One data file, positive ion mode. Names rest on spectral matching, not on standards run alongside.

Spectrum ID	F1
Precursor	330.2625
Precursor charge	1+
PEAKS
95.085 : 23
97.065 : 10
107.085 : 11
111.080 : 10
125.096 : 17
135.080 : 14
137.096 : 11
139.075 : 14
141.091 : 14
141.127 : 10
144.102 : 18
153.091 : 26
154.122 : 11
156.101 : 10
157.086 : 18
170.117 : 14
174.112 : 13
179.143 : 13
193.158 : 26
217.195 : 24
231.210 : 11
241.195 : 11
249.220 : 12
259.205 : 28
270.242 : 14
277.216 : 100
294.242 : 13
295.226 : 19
Composition C18H36NO4+; not identified further. Estimated probability 0.99. Retention 7.6 min.
Assigned peaks: 295.226: C18H31O3+; 294.242: C18H32NO2+; 277.216: C18H29O2+; 270.242: C16H32NO2+; 259.205: C18H27O+; 249.220: C17H29O+; 241.195: C18H25+; 231.210: C17H27+; 217.195: C16H25+; 179.143: C12H19O+; 174.112: C8H16NO3+; 170.117: C9H16NO2+; 157.086: C8H13O3+; 156.101: C8H14NO2+; 154.122: C9H16NO+; 153.091: C9H13O2+; 141.127: C9H17O+; 141.091: C8H13O2+; 139.075: C8H11O2+; 137.096: C9H13O+; 135.080: C9H11O+; 125.096: C8H13O+; 111.080: C7H11O+; 107.085: C8H11+; 97.065: C6H9O+; 95.085: C7H11+

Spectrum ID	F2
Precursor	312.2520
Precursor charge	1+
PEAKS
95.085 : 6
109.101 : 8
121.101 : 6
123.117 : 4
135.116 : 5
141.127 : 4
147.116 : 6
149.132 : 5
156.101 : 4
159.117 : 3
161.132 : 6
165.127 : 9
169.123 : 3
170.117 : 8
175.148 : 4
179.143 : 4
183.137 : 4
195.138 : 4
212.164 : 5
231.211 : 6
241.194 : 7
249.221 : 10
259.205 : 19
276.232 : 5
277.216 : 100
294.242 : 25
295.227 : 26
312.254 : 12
Composition C18H34NO3+; not identified further. Estimated probability 1.00. Retention 8.2 min.
Assigned peaks: 312.254: C18H34NO3+ (precursor); 295.227: C18H31O3+; 294.242: C18H32NO2+; 277.216: C18H29O2+; 276.232: C18H30NO+; 259.205: C18H27O+; 249.221: C17H29O+; 241.194: C18H25+; 231.211: C17H27+; 212.164: C12H22NO2+; 170.117: C9H16NO2+; 165.127: C11H17O+; 161.132: C12H17+; 156.101: C8H14NO2+; 149.132: C11H17+; 147.116: C11H15+; 135.116: C10H15+; 123.117: C9H15+; 121.101: C9H13+; 109.101: C8H13+; 95.085: C7H11+

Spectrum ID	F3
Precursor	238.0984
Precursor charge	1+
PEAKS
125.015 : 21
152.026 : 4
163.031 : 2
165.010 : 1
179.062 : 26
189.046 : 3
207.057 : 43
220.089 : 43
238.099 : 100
Putatively Ketamine (C13H16ClNO, [M+H]+): CNC1(c2ccccc2Cl)CCCCC1=O A positional isomer or stereoisomer could give the same spectrum. Belongs to Benzene and substituted derivatives. Retention 7.8 min.
Assigned peaks: 238.099: C13H17ClNO+ (precursor); 220.089: C13H15ClN+; 207.057: C12H12ClO+; 189.046: C12H10Cl+; 179.062: C11H12Cl+; 163.031: C10H8Cl+; 152.026: C8H7ClN+; 125.015: C7H6Cl+ chlorobenzyl

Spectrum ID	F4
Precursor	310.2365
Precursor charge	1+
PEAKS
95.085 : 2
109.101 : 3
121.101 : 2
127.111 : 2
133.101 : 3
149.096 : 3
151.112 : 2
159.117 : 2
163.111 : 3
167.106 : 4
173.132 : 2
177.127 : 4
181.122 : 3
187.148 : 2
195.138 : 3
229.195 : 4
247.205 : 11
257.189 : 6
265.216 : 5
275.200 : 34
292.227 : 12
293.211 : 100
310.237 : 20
Composition C18H32NO3+; not identified further. Estimated probability 0.99. Retention 7.7 min.
Assigned peaks: 310.237: C18H32NO3+ (precursor); 293.211: C18H29O3+; 292.227: C18H30NO2+; 275.200: C18H27O2+; 265.216: C17H29O2+; 257.189: C18H25O+; 247.205: C17H27O+

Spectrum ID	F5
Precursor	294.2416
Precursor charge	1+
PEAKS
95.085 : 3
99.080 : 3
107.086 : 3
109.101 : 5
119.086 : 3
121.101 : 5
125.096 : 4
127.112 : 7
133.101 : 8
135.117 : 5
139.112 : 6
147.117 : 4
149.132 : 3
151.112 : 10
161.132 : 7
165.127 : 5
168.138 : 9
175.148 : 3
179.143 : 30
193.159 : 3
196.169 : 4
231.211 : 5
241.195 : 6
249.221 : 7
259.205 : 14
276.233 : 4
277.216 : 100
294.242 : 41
Composition C18H32NO2+; not identified further. Estimated probability 1.00. Retention 7.8 min.
Assigned peaks: 294.242: C18H32NO2+ (precursor); 277.216: C18H29O2+; 259.205: C18H27O+; 249.221: C17H29O+; 241.195: C18H25+; 231.211: C17H27+; 179.143: C12H19O+; 168.138: C10H18NO+; 165.127: C11H17O+; 161.132: C12H17+; 151.112: C10H15O+; 147.117: C11H15+; 139.112: C9H15O+; 135.117: C10H15+; 133.101: C10H13+; 127.112: C8H15O+; 125.096: C8H13O+; 121.101: C9H13+; 109.101: C8H13+

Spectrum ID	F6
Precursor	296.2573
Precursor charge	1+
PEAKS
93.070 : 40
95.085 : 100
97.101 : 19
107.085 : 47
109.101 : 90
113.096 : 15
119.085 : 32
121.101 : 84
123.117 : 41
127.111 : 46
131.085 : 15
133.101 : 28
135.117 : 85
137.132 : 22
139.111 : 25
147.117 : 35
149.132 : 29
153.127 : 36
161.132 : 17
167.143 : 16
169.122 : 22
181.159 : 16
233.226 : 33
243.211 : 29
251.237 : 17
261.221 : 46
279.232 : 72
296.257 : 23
Composition C18H34NO2+; not identified further. Estimated probability 1.00. Retention 7.4 min.
Assigned peaks: 296.257: C18H34NO2+ (precursor); 279.232: C18H31O2+; 261.221: C18H29O+; 251.237: C17H31O+; 243.211: C18H27+; 233.226: C17H29+; 181.159: C12H21O+; 169.122: C10H17O2+; 167.143: C11H19O+; 161.132: C12H17+; 153.127: C10H17O+; 149.132: C11H17+; 147.117: C11H15+; 139.111: C9H15O+; 137.132: C10H17+; 135.117: C10H15+; 133.101: C10H13+; 131.085: C10H11+; 127.111: C8H15O+; 123.117: C9H15+; 121.101: C9H13+; 119.085: C9H11+; 113.096: C7H13O+; 109.101: C8H13+; 107.085: C8H11+; 97.101: C7H13+; 95.085: C7H11+; 93.070: C7H9+

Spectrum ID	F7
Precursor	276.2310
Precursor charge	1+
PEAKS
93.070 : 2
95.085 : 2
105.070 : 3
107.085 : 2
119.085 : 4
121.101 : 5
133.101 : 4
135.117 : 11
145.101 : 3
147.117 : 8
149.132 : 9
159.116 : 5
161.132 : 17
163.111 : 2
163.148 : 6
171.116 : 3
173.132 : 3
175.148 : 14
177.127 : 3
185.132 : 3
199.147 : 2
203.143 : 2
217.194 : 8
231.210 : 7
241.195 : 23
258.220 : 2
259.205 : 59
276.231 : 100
Composition C18H30NO+; not identified further. Estimated probability 0.98. Retention 8.0 min.
Assigned peaks: 276.231: C18H30NO+ (precursor); 259.205: C18H27O+; 241.195: C18H25+; 231.210: C17H27+; 217.194: C16H25+; 199.147: C15H19+; 177.127: C12H17O+; 175.148: C13H19+; 173.132: C13H17+; 163.148: C12H19+; 161.132: C12H17+; 159.116: C12H15+; 149.132: C11H17+; 147.117: C11H15+; 145.101: C11H13+; 135.117: C10H15+; 133.101: C10H13+; 121.101: C9H13+; 119.085: C9H11+; 105.070: C8H9+

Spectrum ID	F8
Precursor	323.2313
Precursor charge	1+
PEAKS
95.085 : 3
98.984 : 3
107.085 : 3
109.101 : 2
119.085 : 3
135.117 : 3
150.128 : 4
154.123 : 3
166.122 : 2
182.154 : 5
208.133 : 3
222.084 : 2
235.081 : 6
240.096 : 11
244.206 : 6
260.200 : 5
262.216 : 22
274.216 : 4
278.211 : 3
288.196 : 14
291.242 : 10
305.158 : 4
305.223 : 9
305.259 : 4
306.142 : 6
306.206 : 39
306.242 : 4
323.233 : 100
Composition C18H31N2O3+; not identified further. Estimated probability 0.98. Retention 8.2 min.
Assigned peaks: 323.233: C18H31N2O3+ (precursor); 306.206: C18H28NO3+; 288.196: C18H26NO2+; 278.211: C17H28NO2+; 262.216: C17H28NO+; 260.200: C17H26NO+; 244.206: C17H26N+; 208.133: C12H18NO2+; 182.154: C11H20NO+; 166.122: C10H16NO+; 154.123: C9H16NO+; 150.128: C10H16N+; 135.117: C10H15+; 119.085: C9H11+; 109.101: C8H13+; 107.085: C8H11+; 95.085: C7H11+

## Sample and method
Organism or sample type: Mus musculus
MS platform: LTQ Orbitrap Velos
Extract: MPLEx chloroform/methanol, lipid phase
Treatment: mock (PBS)
Method: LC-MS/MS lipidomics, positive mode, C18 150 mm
Time: 6 days
Strain: C57BL/6J
Material: brain cortex
Title: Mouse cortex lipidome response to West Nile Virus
